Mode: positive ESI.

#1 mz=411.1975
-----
[411.197:100] [C19H32NaO8+ precursor],
[409.310:1],
[409.220:7],
[405.163:2],
[396.160:1],
[369.142:1],
[361.168:1],
[356.276:1],
[352.172:1],
[351.178:11] [C19H27O6+],
[349.194:1] [C18H30NaO5+],
[340.222:1],
[332.170:1],
[329.204:1],
[307.157:1],
[291.155:6],
[289.170:1],
[260.982:1],
[258.095:1],
[235.104:1],
[231.134:3] [C13H20NaO2+],
[209.151:1],
[196.072:1],
[192.081:1],
[190.084:1],
[185.033:1],
[167.139:1] [C9H20NaO+],
[167.066:1] [C7H12NaO3+],
[161.127:1],
[149.131:14] [C11H17+],
[143.087:1],
[121.099:4],
[111.079:1] [C7H11O+],
[107.082:3],
[93.068:1],
[92.070:1]
-----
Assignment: Ion C19H32NaO8+, likely [M+Na]+ of C19H32O8; structure open. Likely class: Carboxylic acids and derivatives. tR 315 s.

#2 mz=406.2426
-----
[371.257:9],
[353.252:4],
[330.194:11],
[329.195:60] [C17H29O6+],
[329.136:4],
[327.213:6] [C18H31O5+],
[269.177:5],
[189.161:6] [C14H21+],
[150.134:7],
[149.131:100] [C11H17+],
[121.097:8],
[107.084:24] [C8H11+],
[93.069:10] [C7H9+],
[85.062:4]
-----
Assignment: Ion C19H36NO8+, likely [M+NH4]+ of C19H32O8; structure open. Likely class: Carboxylic acids and derivatives. tR 316 s.

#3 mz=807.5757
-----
[807.576:11] [C48H80NaO8+ precursor],
[608.922:8],
[608.420:10],
[433.292:19],
[416.286:24],
[415.281:100],
[358.281:4],
[357.277:14] [C24H37O2+]
-----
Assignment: Ion formula C48H80NaO8+; adduct and structure open. tR 320 s.

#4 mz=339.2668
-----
[339.267:100] [C24H35O+ precursor],
[337.158:3],
[322.260:16],
[322.193:4],
[321.256:39] [C24H33+],
[311.266:3],
[295.243:6],
[282.236:4],
[281.231:11],
[273.078:4],
[246.200:4],
[241.196:10],
[238.168:5],
[237.168:6],
[227.179:13] [C17H23+],
[226.115:6],
[225.159:5] [C17H21+],
[213.154:4],
[201.163:10] [C15H21+],
[199.149:4],
[187.150:6],
[185.133:8],
[177.123:6],
[175.147:13] [C13H19+],
[173.130:4] [C13H17+],
[161.131:6] [C12H17+],
[160.083:3],
[159.116:14] [C12H15+],
[155.081:4],
[151.114:5],
[149.097:3],
[147.116:7] [C11H15+],
[145.099:3] [C11H13+],
[117.066:4],
[85.064:8] [C5H9O+],
[79.047:4]
-----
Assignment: Tentative composition C24H35O+. tR 320 s.

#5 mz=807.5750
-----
[807.575:12] [C48H80NaO8+ precursor],
[608.920:9],
[608.420:12],
[449.258:6] [C27H38NaO4+],
[434.295:4],
[433.291:20],
[417.287:4],
[416.284:22],
[415.281:100],
[413.263:7],
[358.283:8],
[357.279:18] [C24H37O2+]
-----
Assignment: Ion formula C48H80NaO8+; adduct and structure open. Likely class: Steroids and steroid derivatives. tR 321 s.

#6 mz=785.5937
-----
[785.594:11] [C48H81O8+ precursor],
[375.288:14] [C24H39O3+],
[358.281:26],
[357.278:100] [C24H37O2+],
[339.267:6] [C24H35O+],
[215.178:4] [C16H23+]
-----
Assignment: Ion formula C48H81O8+; adduct and structure open. Likely class: Steroids and steroid derivatives. tR 321 s.

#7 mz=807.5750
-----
[807.575:15] [C48H80NaO8+ precursor],
[609.426:5],
[608.923:8],
[608.422:12],
[449.254:5] [C25H37O7+],
[433.291:20],
[431.247:5] [C27H36NaO3+],
[417.289:4],
[416.284:25],
[415.281:100],
[414.267:9],
[413.266:32],
[358.282:7],
[357.277:19] [C24H37O2+]
-----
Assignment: Ion formula C48H80NaO8+; adduct and structure open. Likely class: Steroids and steroid derivatives. tR 322 s.

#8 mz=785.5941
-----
[785.593:14] [C48H81O8+ precursor],
[376.291:5],
[375.288:19] [C24H39O3+],
[358.281:25],
[357.278:100] [C24H37O2+],
[339.267:6] [C24H35O+]
-----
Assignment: Ion formula C48H81O8+; adduct and structure open. Likely class: Steroids and steroid derivatives. tR 322 s.

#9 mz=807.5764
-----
[807.575:15] [C48H80NaO8+ precursor],
[609.423:4],
[608.922:10],
[608.417:10],
[449.258:4] [C27H38NaO4+],
[433.292:19],
[431.246:5],
[417.285:5],
[416.284:28],
[415.281:100],
[414.270:18],
[413.265:57],
[358.281:7],
[357.278:17] [C24H37O2+]
-----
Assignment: Ion formula C48H80NaO8+; adduct and structure open. Likely class: Steroids and steroid derivatives. tR 323 s.

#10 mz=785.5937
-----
[785.594:15] [C48H81O8+ precursor],
[376.292:5],
[375.288:19] [C24H39O3+],
[358.281:25],
[357.278:100] [C24H37O2+],
[339.267:6] [C24H35O+]
-----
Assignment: Ion formula C48H81O8+; adduct and structure open. Likely class: Steroids and steroid derivatives. tR 323 s.

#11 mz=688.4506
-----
[688.445:47] [C32H66NO14+ precursor],
[671.423:5],
[635.408:4],
[299.138:4] [C22H19O+],
[267.207:5] [C20H27+],
[227.197:7] [C14H27O2+],
[200.170:12],
[199.168:100] [C12H23O2+],
[162.109:4],
[133.085:4] [C6H13O3+],
[103.036:4] [C4H7O3+],
[89.060:6] [C4H9O2+]
-----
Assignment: Ion C32H66NO14+, likely [M+NH4]+ of C32H62O14; structure open. Likely class: Carboxylic acids and derivatives. tR 339 s.
Ranked candidates for C32H62O14 [M+NH4]+: CCCCCCCCCC(=O)OCCOCCOCCOCCOCCOCCOCCOCCOCCOCCOCC(=O)O (50%); CCCCCCCCCC(=O)OCCOC(=O)COCCOCCOCCOCCOCCOCCOCCOCCOCCO (in silico) (5%); something else (45%)

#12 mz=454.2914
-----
[437.305:9],
[371.176:4],
[314.276:27],
[313.272:100] [C19H37O3+],
[200.169:7],
[199.168:78] [C12H23O2+],
[133.082:5]
-----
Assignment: LPE 16:0, C21H44NO7P, [M+H]+; lysophosphatidylethanolamine by its class-specific fragments. The spectrum gives chain length, not branching or attachment site. tR 340 s.

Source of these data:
Species: Homo sapiens
Acquired on: maXis
Study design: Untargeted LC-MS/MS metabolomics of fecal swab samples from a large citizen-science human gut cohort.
Material: feces
Extract: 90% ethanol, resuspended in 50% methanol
Clinical group: unhealthy (not otherwise specified)
Data set: AmericanGut3K dataset
Accession: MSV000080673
